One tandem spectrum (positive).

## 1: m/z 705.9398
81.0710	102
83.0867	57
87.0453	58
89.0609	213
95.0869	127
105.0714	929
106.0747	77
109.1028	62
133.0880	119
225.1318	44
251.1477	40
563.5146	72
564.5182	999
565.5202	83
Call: No annotation. RT 10.6 min.

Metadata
Sample origin: Streptomyces coelicolor
Mass spectrometer: Orbitrap ID-X
Study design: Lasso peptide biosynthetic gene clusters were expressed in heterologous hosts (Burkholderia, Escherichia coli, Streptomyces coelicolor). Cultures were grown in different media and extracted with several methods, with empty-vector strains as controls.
Method: Orbitrap ID-X LC-MS/MS
Extract: ethyl acetate
Data set: Non-targeted LC-MS/MS of culture extract of heterologous lasso peptide production strains
